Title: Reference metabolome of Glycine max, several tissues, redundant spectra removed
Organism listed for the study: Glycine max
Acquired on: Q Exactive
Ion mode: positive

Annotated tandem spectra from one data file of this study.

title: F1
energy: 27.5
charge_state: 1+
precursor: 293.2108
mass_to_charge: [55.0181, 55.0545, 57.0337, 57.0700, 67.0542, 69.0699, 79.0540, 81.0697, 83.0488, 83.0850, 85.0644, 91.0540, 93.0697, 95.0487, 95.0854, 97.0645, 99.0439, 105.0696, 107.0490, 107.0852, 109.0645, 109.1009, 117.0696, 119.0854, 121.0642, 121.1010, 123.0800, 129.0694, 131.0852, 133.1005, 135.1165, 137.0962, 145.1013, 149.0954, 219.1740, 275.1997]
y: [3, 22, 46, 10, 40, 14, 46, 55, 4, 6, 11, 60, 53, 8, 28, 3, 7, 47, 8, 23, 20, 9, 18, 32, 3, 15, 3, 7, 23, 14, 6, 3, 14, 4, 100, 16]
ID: The ion is C18H29O3+.
Annotated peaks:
m/z 55.0545 C4H7+
m/z 57.0337 C3H5O+
m/z 57.0700 C4H9+
m/z 67.0542 C5H7+
m/z 69.0699 C5H9+
m/z 79.0540 C6H7+
m/z 81.0697 C6H9+
m/z 83.0850 C6H11+
m/z 85.0644 C5H9O+
m/z 91.0540 C7H7+
m/z 93.0697 C7H9+
m/z 95.0487 C6H7O+ (C12H22O2 lost)
m/z 95.0854 C7H11+ (C11H18O3 lost)
m/z 99.0439 C5H7O2+ (C13H22O lost)
m/z 105.0696 C8H9+ (C10H20O3 lost)
m/z 107.0490 C7H7O+ (C11H22O2 lost)
m/z 107.0852 C8H11+ (C10H18O3 lost)
m/z 109.0645 C7H9O+ (C11H20O2 lost)
m/z 109.1009 C8H13+ (C10H16O3 lost)
m/z 117.0696 C9H9+ (C9H20O3 lost)
m/z 119.0854 C9H11+ (C9H18O3 lost)
m/z 121.1010 C9H13+ (C9H16O3 lost)
m/z 129.0694 C10H9+ (C8H20O3 lost)
m/z 131.0852 C10H11+ (C8H18O3 lost)
m/z 133.1005 C10H13+ (C8H16O3 lost)
m/z 135.1165 C10H15+ (C8H14O3 lost)
m/z 145.1013 C11H13+ (C7H16O3 lost)
m/z 219.1740 C15H23O+ (C3H6O2 lost)
m/z 275.1997 C18H27O2+ (H2O lost)

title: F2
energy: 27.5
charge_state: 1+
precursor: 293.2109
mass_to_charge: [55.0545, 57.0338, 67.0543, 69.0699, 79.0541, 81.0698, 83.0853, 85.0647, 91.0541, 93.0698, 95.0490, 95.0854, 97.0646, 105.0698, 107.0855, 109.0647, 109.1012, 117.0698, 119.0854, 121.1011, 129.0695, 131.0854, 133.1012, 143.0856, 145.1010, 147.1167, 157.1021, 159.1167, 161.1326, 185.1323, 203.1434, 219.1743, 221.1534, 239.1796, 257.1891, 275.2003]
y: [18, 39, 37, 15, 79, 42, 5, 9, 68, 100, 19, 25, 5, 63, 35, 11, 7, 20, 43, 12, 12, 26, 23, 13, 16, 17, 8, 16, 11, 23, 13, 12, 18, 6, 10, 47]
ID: The ion is C18H29O3+.
Annotated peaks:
m/z 55.0545 C4H7+
m/z 57.0338 C3H5O+
m/z 67.0543 C5H7+
m/z 69.0699 C5H9+
m/z 79.0541 C6H7+
m/z 81.0698 C6H9+
m/z 83.0853 C6H11+
m/z 85.0647 C5H9O+
m/z 91.0541 C7H7+
m/z 93.0698 C7H9+
m/z 95.0490 C6H7O+ (C12H22O2 lost)
m/z 95.0854 C7H11+ (C11H18O3 lost)
m/z 97.0646 C6H9O+ (C12H20O2 lost)
m/z 105.0698 C8H9+ (C10H20O3 lost)
m/z 107.0855 C8H11+ (C10H18O3 lost)
m/z 109.0647 C7H9O+ (C11H20O2 lost)
m/z 109.1012 C8H13+ (C10H16O3 lost)
m/z 117.0698 C9H9+ (C9H20O3 lost)
m/z 119.0854 C9H11+ (C9H18O3 lost)
m/z 121.1011 C9H13+ (C9H16O3 lost)
m/z 129.0695 C10H9+ (C8H20O3 lost)
m/z 131.0854 C10H11+ (C8H18O3 lost)
m/z 133.1012 C10H13+ (C8H16O3 lost)
m/z 143.0856 C11H11+ (C7H18O3 lost)
m/z 145.1010 C11H13+ (C7H16O3 lost)
m/z 147.1167 C11H15+ (C7H14O3 lost)
m/z 159.1167 C12H15+ (C6H14O3 lost)
m/z 161.1326 C12H17+ (C6H12O3 lost)
m/z 203.1434 C14H19O+ (C4H10O2 lost)
m/z 219.1743 C15H23O+ (C3H6O2 lost)
m/z 221.1534 C14H21O2+ (C4H8O lost)
m/z 239.1796 C18H23+ (3 H2O lost)
m/z 257.1891 C18H25O+ (2 H2O lost)
m/z 275.2003 C18H27O2+ (H2O lost)

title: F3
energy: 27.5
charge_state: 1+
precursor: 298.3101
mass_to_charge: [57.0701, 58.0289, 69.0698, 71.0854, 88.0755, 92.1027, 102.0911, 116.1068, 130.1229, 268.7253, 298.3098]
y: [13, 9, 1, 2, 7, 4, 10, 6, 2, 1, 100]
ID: Likely formula C19H39NO ([M+H]+, ion C19H40NO+). Likely class: Fatty Acyls.
Annotated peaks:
m/z 57.0701 C4H9+
m/z 58.0289 C2H4NO+
m/z 69.0698 C5H9+
m/z 71.0854 C5H11+
m/z 88.0755 C4H10NO+
m/z 102.0911 C5H12NO+ (C14H28 lost)
m/z 116.1068 C6H14NO+ (C13H26 lost)
m/z 130.1229 C7H16NO+ (C12H24 lost)
m/z 298.3098 C19H40NO+ (precursor)
Possible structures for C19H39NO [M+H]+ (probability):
N-methyloctadecanamide, CCCCCCCCCCCCCCCCCC(=O)NC (0.43)
other (0.57)

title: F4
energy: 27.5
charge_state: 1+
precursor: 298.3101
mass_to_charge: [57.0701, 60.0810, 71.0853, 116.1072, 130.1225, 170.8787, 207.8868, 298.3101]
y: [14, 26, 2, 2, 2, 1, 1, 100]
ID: Likely formula C19H39NO ([M+H]+, ion C19H40NO+).
Annotated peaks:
m/z 57.0701 C4H9+
m/z 60.0810 C3H10N+
m/z 71.0853 C5H11+
m/z 116.1072 C6H14NO+ (C13H26 lost)
m/z 130.1225 C7H16NO+ (C12H24 lost)
m/z 298.3101 C19H40NO+ (precursor)
Possible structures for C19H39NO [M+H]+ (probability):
N-ethyl-N-methylhexadecanamide, CCCCCCCCCCCCCCCC(=O)N(C)CC (0.43)
other (0.57)

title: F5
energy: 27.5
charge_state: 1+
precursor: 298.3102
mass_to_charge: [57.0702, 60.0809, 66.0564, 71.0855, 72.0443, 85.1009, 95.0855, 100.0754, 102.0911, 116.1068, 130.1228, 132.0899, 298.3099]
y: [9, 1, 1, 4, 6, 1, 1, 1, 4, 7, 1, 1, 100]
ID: Likely formula C19H39NO ([M+H]+, ion C19H40NO+).
Annotated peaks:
m/z 57.0702 C4H9+
m/z 60.0809 C3H10N+
m/z 71.0855 C5H11+
m/z 72.0443 C3H6NO+
m/z 85.1009 C6H13+
m/z 95.0855 C7H11+
m/z 100.0754 C5H10NO+ (C14H30 lost)
m/z 102.0911 C5H12NO+ (C14H28 lost)
m/z 116.1068 C6H14NO+ (C13H26 lost)
m/z 130.1228 C7H16NO+ (C12H24 lost)
m/z 298.3099 C19H40NO+ (precursor)
Possible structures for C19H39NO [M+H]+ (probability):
N-methyloctadecanamide, CCCCCCCCCCCCCCCCCC(=O)NC (0.49)
nonadecanamide, CCCCCCCCCCCCCCCCCCC(N)=O (0.07)
other (0.44)

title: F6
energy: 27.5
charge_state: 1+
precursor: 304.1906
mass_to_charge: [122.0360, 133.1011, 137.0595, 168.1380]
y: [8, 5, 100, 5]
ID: The ion is C18H26NO3+. Likely class: Phenols.
Annotated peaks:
m/z 133.1011 C10H13+ (C8H13NO3 lost)
m/z 137.0595 C8H9O2+ (C10H17NO lost)
m/z 168.1380 C10H18NO+ (C8H8O2 lost)

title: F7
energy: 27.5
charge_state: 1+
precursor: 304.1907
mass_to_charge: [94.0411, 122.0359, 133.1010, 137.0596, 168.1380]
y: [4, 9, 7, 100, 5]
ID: The ion is C18H26NO3+. Likely class: Phenols.
Annotated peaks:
m/z 133.1010 C10H13+ (C8H13NO3 lost)
m/z 137.0596 C8H9O2+ (C10H17NO lost)
m/z 168.1380 C10H18NO+ (C8H8O2 lost)

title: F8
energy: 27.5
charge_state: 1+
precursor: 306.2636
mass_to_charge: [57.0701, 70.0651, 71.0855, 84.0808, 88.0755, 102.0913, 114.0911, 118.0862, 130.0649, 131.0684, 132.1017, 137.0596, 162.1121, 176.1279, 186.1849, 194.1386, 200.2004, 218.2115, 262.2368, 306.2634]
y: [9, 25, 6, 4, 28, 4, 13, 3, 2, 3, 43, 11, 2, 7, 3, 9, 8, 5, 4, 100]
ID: Likely formula C16H36NO4 ([M]+, ion C16H36NO4+).
Annotated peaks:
m/z 57.0701 C4H9+
m/z 70.0651 C4H8N+
m/z 71.0855 C5H11+
m/z 84.0808 C5H10N+
m/z 88.0755 C4H10NO+
m/z 102.0913 C5H12NO+
m/z 114.0911 C6H12NO+ (C10H24O3 lost)
m/z 118.0862 C5H12NO2+ (C11H24O2 lost)
m/z 132.1017 C6H14NO2+ (C10H22O2 lost)
m/z 162.1121 C7H16NO3+ (C9H20O lost)
m/z 176.1279 C8H18NO3+ (C8H18O lost)
m/z 186.1849 C11H24NO+ (C5H12O3 lost)
m/z 194.1386 C8H20NO4+ (C8H16 lost)
m/z 200.2004 C12H26NO+ (C4H10O3 lost)
m/z 218.2115 C12H28NO2+ (C4H8O2 lost)
m/z 262.2368 C14H32NO3+ (C2H4O lost)
m/z 306.2634 C16H36NO4+ (precursor)
Possible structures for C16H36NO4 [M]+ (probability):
CCCCCCCC[N+](CCO)(CCO)CCOCCO (in silico) (0.20)
other (0.80)

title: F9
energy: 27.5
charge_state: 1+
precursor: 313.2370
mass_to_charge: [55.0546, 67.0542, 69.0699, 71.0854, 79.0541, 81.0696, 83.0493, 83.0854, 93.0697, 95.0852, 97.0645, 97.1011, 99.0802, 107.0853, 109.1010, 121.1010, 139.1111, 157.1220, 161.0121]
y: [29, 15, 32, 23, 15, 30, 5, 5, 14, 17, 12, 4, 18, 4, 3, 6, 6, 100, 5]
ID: The ion is C18H33O4+.
Annotated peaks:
m/z 55.0546 C4H7+
m/z 67.0542 C5H7+
m/z 69.0699 C5H9+
m/z 71.0854 C5H11+
m/z 79.0541 C6H7+
m/z 81.0696 C6H9+
m/z 83.0493 C5H7O+
m/z 83.0854 C6H11+
m/z 93.0697 C7H9+
m/z 95.0852 C7H11+
m/z 97.0645 C6H9O+
m/z 97.1011 C7H13+
m/z 99.0802 C6H11O+
m/z 121.1010 C9H13+ (C9H20O4 lost)
m/z 139.1111 C9H15O+ (C9H18O3 lost)
m/z 157.1220 C9H17O2+ (C9H16O2 lost)

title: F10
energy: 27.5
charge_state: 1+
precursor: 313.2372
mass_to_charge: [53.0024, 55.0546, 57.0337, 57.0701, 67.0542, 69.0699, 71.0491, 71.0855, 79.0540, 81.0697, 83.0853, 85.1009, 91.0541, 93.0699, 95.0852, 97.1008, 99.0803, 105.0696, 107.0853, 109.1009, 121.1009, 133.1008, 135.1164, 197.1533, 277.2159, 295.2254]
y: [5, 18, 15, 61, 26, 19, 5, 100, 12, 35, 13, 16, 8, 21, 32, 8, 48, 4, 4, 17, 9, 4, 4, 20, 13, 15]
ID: The ion is C18H33O4+.
Annotated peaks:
m/z 53.0024 C3HO+
m/z 55.0546 C4H7+
m/z 57.0337 C3H5O+
m/z 57.0701 C4H9+
m/z 67.0542 C5H7+
m/z 69.0699 C5H9+
m/z 71.0491 C4H7O+
m/z 71.0855 C5H11+
m/z 79.0540 C6H7+
m/z 81.0697 C6H9+
m/z 83.0853 C6H11+
m/z 85.1009 C6H13+
m/z 91.0541 C7H7+
m/z 93.0699 C7H9+
m/z 95.0852 C7H11+
m/z 97.1008 C7H13+
m/z 99.0803 C6H11O+
m/z 105.0696 C8H9+
m/z 109.1009 C8H13+
m/z 121.1009 C9H13+ (C9H20O4 lost)
m/z 135.1164 C10H15+ (C8H18O4 lost)
m/z 197.1533 C12H21O2+ (C6H12O2 lost)
m/z 277.2159 C18H29O2+ (2 H2O lost)
m/z 295.2254 C18H31O3+ (H2O lost)

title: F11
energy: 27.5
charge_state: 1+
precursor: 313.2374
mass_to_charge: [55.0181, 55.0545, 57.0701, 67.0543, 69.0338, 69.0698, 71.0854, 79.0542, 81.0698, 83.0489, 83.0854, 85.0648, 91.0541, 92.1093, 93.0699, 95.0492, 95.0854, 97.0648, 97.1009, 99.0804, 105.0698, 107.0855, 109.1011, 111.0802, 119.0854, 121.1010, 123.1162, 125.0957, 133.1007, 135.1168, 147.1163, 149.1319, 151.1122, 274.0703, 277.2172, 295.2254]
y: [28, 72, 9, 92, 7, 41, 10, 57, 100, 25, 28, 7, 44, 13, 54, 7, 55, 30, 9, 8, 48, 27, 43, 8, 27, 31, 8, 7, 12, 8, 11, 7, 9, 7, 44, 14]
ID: The ion is C18H33O4+.
Annotated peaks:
m/z 55.0181 C3H3O+
m/z 55.0545 C4H7+
m/z 57.0701 C4H9+
m/z 67.0543 C5H7+
m/z 69.0338 C4H5O+
m/z 69.0698 C5H9+
m/z 71.0854 C5H11+
m/z 79.0542 C6H7+
m/z 81.0698 C6H9+
m/z 83.0489 C5H7O+
m/z 83.0854 C6H11+
m/z 85.0648 C5H9O+
m/z 91.0541 C7H7+
m/z 93.0699 C7H9+
m/z 95.0492 C6H7O+
m/z 95.0854 C7H11+
m/z 97.0648 C6H9O+
m/z 97.1009 C7H13+
m/z 99.0804 C6H11O+
m/z 105.0698 C8H9+
m/z 107.0855 C8H11+
m/z 109.1011 C8H13+
m/z 111.0802 C7H11O+
m/z 119.0854 C9H11+ (C9H22O4 lost)
m/z 121.1010 C9H13+ (C9H20O4 lost)
m/z 123.1162 C9H15+ (C9H18O4 lost)
m/z 125.0957 C8H13O+ (C10H20O3 lost)
m/z 133.1007 C10H13+ (C8H20O4 lost)
m/z 135.1168 C10H15+ (C8H18O4 lost)
m/z 147.1163 C11H15+ (C7H18O4 lost)
m/z 149.1319 C11H17+ (C7H16O4 lost)
m/z 151.1122 C10H15O+ (C8H18O3 lost)
m/z 295.2254 C18H31O3+ (H2O lost)

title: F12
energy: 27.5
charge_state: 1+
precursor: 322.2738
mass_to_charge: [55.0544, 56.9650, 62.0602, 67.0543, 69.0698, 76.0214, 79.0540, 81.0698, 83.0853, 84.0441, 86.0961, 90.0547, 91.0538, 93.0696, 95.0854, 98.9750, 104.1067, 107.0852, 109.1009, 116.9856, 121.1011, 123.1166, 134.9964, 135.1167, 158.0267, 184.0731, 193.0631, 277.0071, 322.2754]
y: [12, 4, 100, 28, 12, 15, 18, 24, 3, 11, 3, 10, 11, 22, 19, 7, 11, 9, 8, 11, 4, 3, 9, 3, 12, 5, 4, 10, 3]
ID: N-acylethanolamine; NAE 18:3; C20H35NO2; [M+H]+.
Annotated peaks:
m/z 55.0544 C4H7+
m/z 62.0602 C2H8NO+
m/z 67.0543 C5H7+
m/z 69.0698 C5H9+
m/z 79.0540 C6H7+
m/z 81.0698 C6H9+
m/z 84.0441 C4H6NO+
m/z 90.0547 C3H8NO2+
m/z 91.0538 C7H7+
m/z 93.0696 C7H9+
m/z 95.0854 C7H11+
m/z 107.0852 C8H11+
m/z 109.1009 C8H13+
m/z 322.2754 C20H36NO2+ (precursor)

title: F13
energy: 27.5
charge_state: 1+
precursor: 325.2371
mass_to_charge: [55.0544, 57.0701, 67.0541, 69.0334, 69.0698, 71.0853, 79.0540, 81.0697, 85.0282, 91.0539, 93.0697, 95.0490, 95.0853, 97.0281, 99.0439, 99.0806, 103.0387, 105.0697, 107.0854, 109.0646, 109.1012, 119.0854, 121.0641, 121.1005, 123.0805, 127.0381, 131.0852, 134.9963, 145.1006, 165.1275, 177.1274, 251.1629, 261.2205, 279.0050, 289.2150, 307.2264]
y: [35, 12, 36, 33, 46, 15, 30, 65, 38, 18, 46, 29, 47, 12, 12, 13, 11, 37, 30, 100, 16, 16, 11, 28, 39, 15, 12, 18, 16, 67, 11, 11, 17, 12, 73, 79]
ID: The ion is C19H33O4+.
Annotated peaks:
m/z 55.0544 C4H7+
m/z 57.0701 C4H9+
m/z 67.0541 C5H7+
m/z 69.0334 C4H5O+
m/z 69.0698 C5H9+
m/z 71.0853 C5H11+
m/z 79.0540 C6H7+
m/z 81.0697 C6H9+
m/z 85.0282 C4H5O2+
m/z 91.0539 C7H7+
m/z 93.0697 C7H9+
m/z 95.0490 C6H7O+
m/z 95.0853 C7H11+
m/z 97.0281 C5H5O2+
m/z 99.0439 C5H7O2+
m/z 99.0806 C6H11O+
m/z 103.0387 C4H7O3+
m/z 105.0697 C8H9+
m/z 107.0854 C8H11+
m/z 109.0646 C7H9O+
m/z 109.1012 C8H13+
m/z 119.0854 C9H11+
m/z 121.0641 C8H9O+
m/z 121.1005 C9H13+
m/z 123.0805 C8H11O+
m/z 127.0381 C6H7O3+ (C13H26O lost)
m/z 131.0852 C10H11+ (C9H22O4 lost)
m/z 145.1006 C11H13+ (C8H20O4 lost)
m/z 165.1275 C11H17O+ (C8H16O3 lost)
m/z 177.1274 C12H17O+ (C7H16O3 lost)
m/z 251.1629 C15H23O3+ (C4H10O lost)
m/z 261.2205 C18H29O+ (CH2O2 + H2O lost)
m/z 289.2150 C19H29O2+ (2 H2O lost)
m/z 307.2264 C19H31O3+ (H2O lost)

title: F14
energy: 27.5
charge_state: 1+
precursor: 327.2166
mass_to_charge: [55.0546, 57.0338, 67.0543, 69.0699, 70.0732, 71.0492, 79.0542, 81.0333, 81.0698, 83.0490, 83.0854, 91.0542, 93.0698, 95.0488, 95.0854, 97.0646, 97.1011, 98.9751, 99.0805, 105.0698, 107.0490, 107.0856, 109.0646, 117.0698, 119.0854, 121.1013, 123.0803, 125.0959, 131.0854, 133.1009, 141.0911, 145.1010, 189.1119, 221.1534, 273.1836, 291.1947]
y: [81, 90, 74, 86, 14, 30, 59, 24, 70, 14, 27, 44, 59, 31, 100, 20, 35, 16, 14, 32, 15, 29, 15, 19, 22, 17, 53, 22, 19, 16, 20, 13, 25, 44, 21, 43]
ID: Likely formula C18H30O5 ([M+H]+, ion C18H31O5+).
Annotated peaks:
m/z 55.0546 C4H7+
m/z 57.0338 C3H5O+
m/z 67.0543 C5H7+
m/z 69.0699 C5H9+
m/z 71.0492 C4H7O+
m/z 79.0542 C6H7+
m/z 81.0333 C5H5O+
m/z 81.0698 C6H9+
m/z 83.0490 C5H7O+
m/z 83.0854 C6H11+
m/z 91.0542 C7H7+
m/z 93.0698 C7H9+
m/z 95.0488 C6H7O+
m/z 95.0854 C7H11+
m/z 97.0646 C6H9O+
m/z 97.1011 C7H13+
m/z 99.0805 C6H11O+
m/z 105.0698 C8H9+
m/z 107.0490 C7H7O+
m/z 107.0856 C8H11+
m/z 109.0646 C7H9O+
m/z 117.0698 C9H9+
m/z 119.0854 C9H11+
m/z 121.1013 C9H13+
m/z 123.0803 C8H11O+
m/z 125.0959 C8H13O+
m/z 131.0854 C10H11+ (C8H20O5 lost)
m/z 133.1009 C10H13+ (C8H18O5 lost)
m/z 141.0911 C8H13O2+ (C10H18O3 lost)
m/z 145.1010 C11H13+ (C7H18O5 lost)
m/z 189.1119 C9H17O4+ (C9H14O lost)
m/z 221.1534 C14H21O2+ (C4H10O3 lost)
m/z 273.1836 C18H25O2+ (3 H2O lost)
m/z 291.1947 C18H27O3+ (2 H2O lost)

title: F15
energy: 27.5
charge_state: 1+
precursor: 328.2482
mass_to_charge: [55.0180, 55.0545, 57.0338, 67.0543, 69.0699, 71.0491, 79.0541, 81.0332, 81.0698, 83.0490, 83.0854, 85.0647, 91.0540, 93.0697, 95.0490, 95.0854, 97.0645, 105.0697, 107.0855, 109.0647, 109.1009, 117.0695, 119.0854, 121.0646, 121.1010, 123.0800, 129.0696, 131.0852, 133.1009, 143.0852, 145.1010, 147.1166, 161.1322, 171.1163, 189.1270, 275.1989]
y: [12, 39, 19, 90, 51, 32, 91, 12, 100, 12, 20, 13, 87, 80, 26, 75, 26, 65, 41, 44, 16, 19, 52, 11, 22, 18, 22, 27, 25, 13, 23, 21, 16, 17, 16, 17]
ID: Likely formula C18H30O4 ([M+NH4]+, ion C18H34NO4+).
Annotated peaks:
m/z 55.0180 C3H3O+
m/z 55.0545 C4H7+
m/z 57.0338 C3H5O+
m/z 67.0543 C5H7+
m/z 69.0699 C5H9+
m/z 71.0491 C4H7O+
m/z 79.0541 C6H7+
m/z 81.0332 C5H5O+
m/z 81.0698 C6H9+
m/z 83.0490 C5H7O+
m/z 83.0854 C6H11+
m/z 85.0647 C5H9O+
m/z 91.0540 C7H7+
m/z 93.0697 C7H9+
m/z 95.0490 C6H7O+
m/z 95.0854 C7H11+
m/z 97.0645 C6H9O+
m/z 105.0697 C8H9+
m/z 107.0855 C8H11+
m/z 109.0647 C7H9O+
m/z 109.1009 C8H13+
m/z 117.0695 C9H9+
m/z 119.0854 C9H11+
m/z 121.0646 C8H9O+
m/z 121.1010 C9H13+
m/z 123.0800 C8H11O+
m/z 129.0696 C10H9+ (C8H25NO4 lost)
m/z 131.0852 C10H11+ (C8H23NO4 lost)
m/z 133.1009 C10H13+ (C8H21NO4 lost)
m/z 143.0852 C11H11+ (C7H23NO4 lost)
m/z 145.1010 C11H13+ (C7H21NO4 lost)
m/z 147.1166 C11H15+ (C7H19NO4 lost)
m/z 161.1322 C12H17+ (C6H17NO4 lost)
m/z 171.1163 C13H15+ (C5H19NO4 lost)

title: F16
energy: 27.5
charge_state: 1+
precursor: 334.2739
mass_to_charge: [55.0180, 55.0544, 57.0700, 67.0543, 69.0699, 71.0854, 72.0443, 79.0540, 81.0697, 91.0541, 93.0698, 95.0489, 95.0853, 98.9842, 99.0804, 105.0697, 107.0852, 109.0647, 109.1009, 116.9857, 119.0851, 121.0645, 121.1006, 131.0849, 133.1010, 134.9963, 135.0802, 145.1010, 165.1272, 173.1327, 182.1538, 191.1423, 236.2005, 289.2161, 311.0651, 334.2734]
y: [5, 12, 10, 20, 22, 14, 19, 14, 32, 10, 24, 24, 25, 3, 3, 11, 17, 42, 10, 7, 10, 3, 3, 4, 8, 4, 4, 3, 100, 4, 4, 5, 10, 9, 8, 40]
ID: The ion is C21H36NO2+.
Annotated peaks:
m/z 55.0180 C3H3O+
m/z 55.0544 C4H7+
m/z 57.0700 C4H9+
m/z 67.0543 C5H7+
m/z 69.0699 C5H9+
m/z 71.0854 C5H11+
m/z 72.0443 C3H6NO+
m/z 79.0540 C6H7+
m/z 81.0697 C6H9+
m/z 91.0541 C7H7+
m/z 93.0698 C7H9+
m/z 95.0489 C6H7O+
m/z 95.0853 C7H11+
m/z 105.0697 C8H9+
m/z 107.0852 C8H11+
m/z 109.0647 C7H9O+
m/z 109.1009 C8H13+
m/z 119.0851 C9H11+
m/z 131.0849 C10H11+
m/z 133.1010 C10H13+
m/z 135.0802 C9H11O+ (C12H25NO lost)
m/z 165.1272 C11H17O+ (C10H19NO lost)
m/z 173.1327 C13H17+ (C8H19NO2 lost)
m/z 191.1423 C13H19O+ (C8H17NO lost)
m/z 236.2005 C15H26NO+ (C6H10O lost)
m/z 289.2161 C19H29O2+ (C2H7N lost)
m/z 334.2734 C21H36NO2+ (precursor)

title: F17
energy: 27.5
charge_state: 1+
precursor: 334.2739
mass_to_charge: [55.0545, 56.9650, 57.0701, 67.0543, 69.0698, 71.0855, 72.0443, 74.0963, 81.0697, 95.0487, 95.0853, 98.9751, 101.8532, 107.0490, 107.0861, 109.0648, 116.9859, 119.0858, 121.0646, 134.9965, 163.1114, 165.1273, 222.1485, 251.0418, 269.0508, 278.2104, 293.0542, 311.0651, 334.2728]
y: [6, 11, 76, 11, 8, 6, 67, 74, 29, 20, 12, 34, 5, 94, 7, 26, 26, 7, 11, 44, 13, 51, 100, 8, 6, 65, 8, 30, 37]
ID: Likely formula C21H35NO2 ([M+H]+, ion C21H36NO2+).
Annotated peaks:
m/z 55.0545 C4H7+
m/z 57.0701 C4H9+
m/z 67.0543 C5H7+
m/z 69.0698 C5H9+
m/z 71.0855 C5H11+
m/z 72.0443 C3H6NO+
m/z 74.0963 C4H12N+
m/z 81.0697 C6H9+
m/z 95.0487 C6H7O+
m/z 95.0853 C7H11+
m/z 107.0490 C7H7O+
m/z 107.0861 C8H11+
m/z 109.0648 C7H9O+
m/z 119.0858 C9H11+
m/z 121.0646 C8H9O+
m/z 163.1114 C11H15O+ (C10H21NO lost)
m/z 165.1273 C11H17O+ (C10H19NO lost)
m/z 222.1485 C13H20NO2+ (C8H16 lost)
m/z 278.2104 C17H28NO2+ (C4H8 lost)
m/z 334.2728 C21H36NO2+ (precursor)
Possible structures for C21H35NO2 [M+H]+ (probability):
CCN(CC)C(=O)CCc1cc(C(C)(C)C)c(O)c(C(C)(C)C)c1 (in silico) (0.11)
other (0.89)

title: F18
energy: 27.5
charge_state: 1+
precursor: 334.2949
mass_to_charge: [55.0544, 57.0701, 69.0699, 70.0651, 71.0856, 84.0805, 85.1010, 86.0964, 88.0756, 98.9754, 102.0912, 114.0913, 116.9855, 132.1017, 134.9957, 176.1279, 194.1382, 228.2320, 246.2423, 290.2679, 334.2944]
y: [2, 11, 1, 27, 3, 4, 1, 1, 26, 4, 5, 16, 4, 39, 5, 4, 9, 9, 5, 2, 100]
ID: Likely formula C18H40NO4 ([M]+, ion C18H40NO4+).
Annotated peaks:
m/z 55.0544 C4H7+
m/z 57.0701 C4H9+
m/z 70.0651 C4H8N+
m/z 71.0856 C5H11+
m/z 84.0805 C5H10N+
m/z 88.0756 C4H10NO+
m/z 102.0912 C5H12NO+
m/z 114.0913 C6H12NO+
m/z 132.1017 C6H14NO2+
m/z 176.1279 C8H18NO3+ (C10H22O lost)
m/z 194.1382 C8H20NO4+ (C10H20 lost)
m/z 228.2320 C14H30NO+ (C4H10O3 lost)
m/z 246.2423 C14H32NO2+ (C4H8O2 lost)
m/z 290.2679 C16H36NO3+ (C2H4O lost)
m/z 334.2944 C18H40NO4+ (precursor)
Possible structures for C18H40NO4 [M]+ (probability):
CCCCCCCCCC[N+](CCO)(CCO)CCOCCO (in silico) (0.18)
other (0.82)
